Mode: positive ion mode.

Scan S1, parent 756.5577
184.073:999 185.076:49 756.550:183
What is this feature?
Ion C42H79NO8P+, likely [M+H]+ of C42H78NO8P; structure open. Class: Glycerophospholipids. RT = 10.7 min.
Annotated peaks: 184.073 = C5H15NO4P+ | 756.550 = C42H79NO8P+ precursor

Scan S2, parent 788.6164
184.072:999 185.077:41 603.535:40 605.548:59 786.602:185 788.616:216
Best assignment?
Level 3: PC 36:1 | C44H86NO8P | [M+H]+. RT = 10.7 min.
Annotated peaks: 184.072 = C5H15NO4P+ | 605.548 = C39H73O4+ | 788.616 = C44H87NO8P+ precursor

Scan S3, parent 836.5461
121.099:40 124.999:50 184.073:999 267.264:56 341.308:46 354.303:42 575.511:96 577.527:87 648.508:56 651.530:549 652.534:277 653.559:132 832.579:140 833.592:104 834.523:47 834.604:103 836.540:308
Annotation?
Lipid: PS 40:6 (C46H78NO10P, [M+H]+). Only the total of carbons and double bonds is known. RT = 10.7 min.
Annotated peaks: 575.511 = C34H72O4P+ | 648.508 = C39H71NO4P+ | 836.540 = C46H79NO10P+ precursor

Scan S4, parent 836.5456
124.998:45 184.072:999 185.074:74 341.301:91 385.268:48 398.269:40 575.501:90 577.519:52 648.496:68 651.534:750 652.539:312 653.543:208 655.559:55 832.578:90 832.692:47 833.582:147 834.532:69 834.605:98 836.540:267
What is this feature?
Ion C46H79NO10P+, likely [M+H]+ of C46H78NO10P; structure open. Class: Glycerophospholipids. RT = 10.8 min.
Annotated peaks: 124.998 = C2H6O4P+ | 184.072 = C5H15NO4P+ | 341.301 = C21H41O3+ | 385.268 = C18H42O6P+ | 398.269 = C25H36NO3+ | 575.501 = C37H67O4+ | 655.559 = C43H75O4+ | 836.540 = C46H79NO10P+ precursor

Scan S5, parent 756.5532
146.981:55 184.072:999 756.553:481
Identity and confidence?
Ion C42H79NO8P+, likely [M+H]+ of C42H78NO8P; structure open. Class: Glycerophospholipids. RT = 10.9 min.
Annotated peaks: 184.072 = C5H15NO4P+ | 756.553 = C42H79NO8P+ precursor

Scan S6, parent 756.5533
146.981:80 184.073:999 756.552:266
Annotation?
Ion C42H79NO8P+, likely [M+H]+ of C42H78NO8P; structure open. Class: Glycerophospholipids. RT = 10.9 min.
Annotated peaks: 184.073 = C5H15NO4P+ | 756.552 = C42H79NO8P+ precursor

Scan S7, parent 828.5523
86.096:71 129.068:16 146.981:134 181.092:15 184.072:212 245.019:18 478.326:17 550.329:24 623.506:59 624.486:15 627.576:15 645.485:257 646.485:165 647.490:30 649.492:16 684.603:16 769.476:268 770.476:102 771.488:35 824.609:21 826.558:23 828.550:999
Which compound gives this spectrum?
Composition C46H80NNaO8P+; not identified further. RT = 11.0 min.
Annotated peaks: 86.096 = C5H12N+ | 146.981 = C2H5NaO4P+ | 769.476 = C43H71NaO8P+ | 771.488 = C43H73NaO8P+ | 828.550 = C46H80NNaO8P+ precursor

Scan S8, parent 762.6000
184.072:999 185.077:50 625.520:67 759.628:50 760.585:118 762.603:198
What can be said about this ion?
PC 34:0, C42H84NO8P, [M+H]+; phosphatidylcholine by its class-specific fragments. RT = 11.0 min.
Annotated peaks: 184.072 = C5H15NO4P+ | 762.603 = C42H85NO8P+ precursor

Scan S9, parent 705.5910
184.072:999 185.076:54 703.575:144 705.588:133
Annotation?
Level 3: SM 34:0;O2 | C39H81N2O6P | [M+H]+. RT = 11.1 min.
Annotated peaks: 184.072 = C5H15NO4P+ | 705.588 = C39H82N2O6P+ precursor

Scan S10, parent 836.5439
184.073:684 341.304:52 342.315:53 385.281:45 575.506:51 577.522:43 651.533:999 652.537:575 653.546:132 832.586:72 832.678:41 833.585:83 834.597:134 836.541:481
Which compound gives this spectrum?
Lipid: PS 40:6 (C46H78NO10P, [M+H]+). RT = 11.2 min.
Annotated peaks: 341.304 = C21H41O3+ | 342.315 = C24H40N+ | 653.546 = C43H73O4+ | 836.541 = C46H79NO10P+ precursor

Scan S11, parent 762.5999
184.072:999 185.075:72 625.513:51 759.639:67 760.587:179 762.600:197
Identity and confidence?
Fragments are those of a phosphatidylcholine. Mass fits PC 34:0, C42H84NO8P, as [M+H]+. RT = 11.3 min.
Annotated peaks: 184.072 = C5H15NO4P+ | 762.600 = C42H85NO8P+ precursor

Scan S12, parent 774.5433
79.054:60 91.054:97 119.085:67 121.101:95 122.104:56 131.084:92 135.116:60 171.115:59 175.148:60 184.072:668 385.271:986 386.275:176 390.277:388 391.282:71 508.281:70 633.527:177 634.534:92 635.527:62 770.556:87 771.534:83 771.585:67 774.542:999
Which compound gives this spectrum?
Composition C45H77NO7P+; not identified further. Class: Glycerophospholipids. RT = 11.3 min.
Annotated peaks: 79.054 = C6H7+ | 91.054 = C7H7+ | 119.085 = C9H11+ | 121.101 = C9H13+ | 131.084 = C10H11+ | 135.116 = C10H15+ | 175.148 = C13H19+ | 184.072 = C5H15NO4P+ | 508.281 = C27H43NO6P+ | 774.542 = C45H77NO7P+ precursor

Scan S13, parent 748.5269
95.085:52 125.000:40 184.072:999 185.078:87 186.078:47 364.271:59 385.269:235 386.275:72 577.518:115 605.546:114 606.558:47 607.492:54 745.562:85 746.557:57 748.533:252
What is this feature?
Ion formula probably C43H75NO7P+. Class: Glycerophospholipids. RT = 11.3 min.
Annotated peaks: 95.085 = C7H11+ | 125.000 = C2H6O4P+ | 184.072 = C5H15NO4P+ | 385.269 = C18H42O6P+ | 577.518 = C37H69O4+ | 605.546 = C39H73O4+ | 606.558 = C42H72NO+

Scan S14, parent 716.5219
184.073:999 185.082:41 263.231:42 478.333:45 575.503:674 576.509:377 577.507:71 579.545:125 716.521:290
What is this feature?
Composition C39H75NO8P+; not identified further. Class: Glycerophospholipids. RT = 11.3 min.
Annotated peaks: 184.073 = C5H15NO4P+ | 575.503 = C37H67O4+ | 576.509 = C33H71NO4P+ | 716.521 = C39H75NO8P+ precursor

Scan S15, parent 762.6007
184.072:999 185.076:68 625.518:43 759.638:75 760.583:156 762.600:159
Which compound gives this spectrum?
Level 3: PC 34:0 | C42H84NO8P | [M+H]+. RT = 11.3 min.
Annotated peaks: 184.072 = C5H15NO4P+ | 625.518 = C41H69O4+ | 762.600 = C42H85NO8P+ precursor

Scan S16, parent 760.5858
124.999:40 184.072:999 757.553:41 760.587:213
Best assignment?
PC 34:1, C42H82NO8P, [M+H]+; phosphatidylcholine by its class-specific fragments. RT = 11.4 min.
Annotated peaks: 124.999 = C2H6O4P+ | 184.072 = C5H15NO4P+ | 760.587 = C42H83NO8P+ precursor

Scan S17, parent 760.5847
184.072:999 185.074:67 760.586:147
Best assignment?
Lipid: PC 34:1 (C42H82NO8P, [M+H]+). RT = 11.4 min.
Annotated peaks: 184.072 = C5H15NO4P+ | 760.586 = C42H83NO8P+ precursor

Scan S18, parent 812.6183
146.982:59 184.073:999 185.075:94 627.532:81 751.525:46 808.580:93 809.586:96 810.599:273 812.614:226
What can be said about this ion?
Ion C46H87NO8P+, likely [M+H]+ of C46H86NO8P; structure open. Class: Glycerophospholipids. RT = 11.5 min.
Annotated peaks: 184.073 = C5H15NO4P+ | 627.532 = C41H71O4+ | 812.614 = C46H87NO8P+ precursor

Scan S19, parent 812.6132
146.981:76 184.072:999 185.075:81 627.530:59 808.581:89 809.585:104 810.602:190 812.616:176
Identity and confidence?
Ion C46H87NO8P+, likely [M+H]+ of C46H86NO8P; structure open. Class: Glycerophospholipids. RT = 11.5 min.
Annotated peaks: 184.072 = C5H15NO4P+ | 627.530 = C41H71O4+ | 812.616 = C46H87NO8P+ precursor

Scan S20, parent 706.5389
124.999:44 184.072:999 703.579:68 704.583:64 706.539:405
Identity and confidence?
Lipid: PC 30:0 (C38H76NO8P, [M+H]+). RT = 11.5 min.
Annotated peaks: 124.999 = C2H6O4P+ | 184.072 = C5H15NO4P+ | 706.539 = C38H77NO8P+ precursor

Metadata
Species: Mus musculus
Acquired on: maXis
Study: CalTech murine model autism study
Tags: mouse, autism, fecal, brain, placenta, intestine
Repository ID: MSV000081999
